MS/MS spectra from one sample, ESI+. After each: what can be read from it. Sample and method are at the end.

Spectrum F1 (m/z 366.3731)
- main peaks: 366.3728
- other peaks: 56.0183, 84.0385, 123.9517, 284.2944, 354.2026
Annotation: The ion is C24H48NO+. Eluted at 9.5 min. Energy setting: 21.
Assigned peaks: 366.3728 = C24H48NO+ (precursor); 284.2944 = C18H38NO+
Possible structures for C24H47NO [M+H]+ (probability): 14% N-cyclohexyloctadecanamide, CCCCCCCCCCCCCCCCCC(=O)NC1CCCCC1; 86% something else

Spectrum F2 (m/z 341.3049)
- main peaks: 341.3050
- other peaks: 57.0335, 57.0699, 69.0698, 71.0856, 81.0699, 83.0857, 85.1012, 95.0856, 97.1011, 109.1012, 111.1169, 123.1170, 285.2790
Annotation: The ion is C21H41O3+. Likely class: Glycerolipids. Eluted at 9.4 min. Energy setting: 21.
Assigned peaks: 341.3050 = C21H41O3+ (precursor); 285.2790 = C18H37O2+; 123.1170 = C9H15+; 111.1169 = C8H15+; 109.1012 = C8H13+; 97.1011 = C7H13+; 95.0856 = C7H11+; 85.1012 = C6H13+; 83.0857 = C6H11+; 81.0699 = C6H9+; 71.0856 = C5H11+; 69.0698 = C5H9+; 57.0699 = C4H9+; 57.0335 = C3H5O+

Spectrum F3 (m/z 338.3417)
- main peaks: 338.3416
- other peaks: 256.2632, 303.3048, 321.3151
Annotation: The ion is C22H44NO+. Eluted at 9.4 min. Energy setting: 21.
Assigned peaks: 338.3416 = C22H44NO+ (precursor); 321.3151 = C22H41O+; 303.3048 = C22H39+; 256.2632 = C16H34NO+
Possible structures for C22H43NO [M+H]+ (probability): 13% N-cyclohexylhexadecanamide, CCCCCCCCCCCCCCCC(=O)NC1CCCCC1; 87% something else

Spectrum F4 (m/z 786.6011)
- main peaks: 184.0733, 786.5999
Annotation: [M+H]+ of PC 36:2, C44H84NO8P (rule-based lipid annotation). Eluted at 9.5 min. Energy setting: 21.
Assigned peaks: 786.5999 = C44H85NO8P+ (precursor); 184.0733 = C5H15NO4P+

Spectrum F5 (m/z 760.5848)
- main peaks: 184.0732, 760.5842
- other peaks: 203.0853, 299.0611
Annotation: Lipid: PC 34:1 (C42H82NO8P, [M+H]+). Sum composition; the individual chains are not resolved. Eluted at 9.4 min. Energy setting: 21.
Assigned peaks: 760.5842 = C42H83NO8P+ (precursor); 203.0853 = C16H11+; 184.0732 = C5H15NO4P+

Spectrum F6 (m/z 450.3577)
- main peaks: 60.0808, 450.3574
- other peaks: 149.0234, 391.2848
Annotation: The ion is C27H48NO4+. Eluted at 9.4 min. Energy setting: 21.
Assigned peaks: 450.3574 = C27H48NO4+ (precursor); 391.2848 = C24H39O4+; 60.0808 = C3H10N+

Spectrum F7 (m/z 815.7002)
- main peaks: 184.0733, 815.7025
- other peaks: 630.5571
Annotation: SM 42:1;O2, C47H95N2O6P, [M+H]+; sphingomyelin by its class-specific fragments. Eluted at 9.5 min. Energy setting: 21.
Assigned peaks: 815.7025 = C47H96N2O6P+ (precursor); 184.0733 = C5H15NO4P+

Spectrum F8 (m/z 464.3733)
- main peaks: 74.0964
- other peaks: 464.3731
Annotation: Ion formula probably C28H50NO4+. Eluted at 9.4 min. Energy setting: 21.
Assigned peaks: 464.3731 = C28H50NO4+ (precursor); 74.0964 = C4H12N+

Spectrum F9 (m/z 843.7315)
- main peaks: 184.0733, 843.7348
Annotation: [M+H]+ of SM 44:1;O2, C49H99N2O6P (rule-based lipid annotation). Sum composition; the individual chains are not resolved. Eluted at 9.4 min. Energy setting: 21.
Assigned peaks: 843.7348 = C49H100N2O6P+ (precursor); 184.0733 = C5H15NO4P+

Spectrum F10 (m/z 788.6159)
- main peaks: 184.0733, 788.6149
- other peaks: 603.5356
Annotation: phosphatidylcholine; PC 36:1; C44H86NO8P; [M+H]+. Eluted at 9.5 min. Energy setting: 21.
Assigned peaks: 788.6149 = C44H87NO8P+ (precursor); 603.5356 = C39H71O4+; 184.0733 = C5H15NO4P+

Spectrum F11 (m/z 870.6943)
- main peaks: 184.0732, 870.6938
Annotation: [M+H]+ of PC 42:2, C50H96NO8P. Eluted at 9.4 min. Energy setting: 21.
Assigned peaks: 870.6938 = C50H97NO8P+ (precursor); 184.0732 = C5H15NO4P+

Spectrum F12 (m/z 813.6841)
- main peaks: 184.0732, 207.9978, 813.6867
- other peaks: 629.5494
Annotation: SM 42:2;O2, C47H93N2O6P, [M+H]+; sphingomyelin by its class-specific fragments. Eluted at 9.3 min. Energy setting: 21.
Assigned peaks: 813.6867 = C47H94N2O6P+ (precursor); 184.0732 = C5H15NO4P+

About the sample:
Species: Homo sapiens; human cytomegalovirus
Acquired on: Thermo Orbitrap Exploris 240
Study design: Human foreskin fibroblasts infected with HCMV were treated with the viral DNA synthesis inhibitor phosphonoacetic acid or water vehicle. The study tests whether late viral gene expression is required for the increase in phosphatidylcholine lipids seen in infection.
Time: 72 hours post infection
Method: positive mode, reversed phase C18
Treatment: HCMV infection with vehicle (water)
Material: cultured primary fibroblast cells
Strain: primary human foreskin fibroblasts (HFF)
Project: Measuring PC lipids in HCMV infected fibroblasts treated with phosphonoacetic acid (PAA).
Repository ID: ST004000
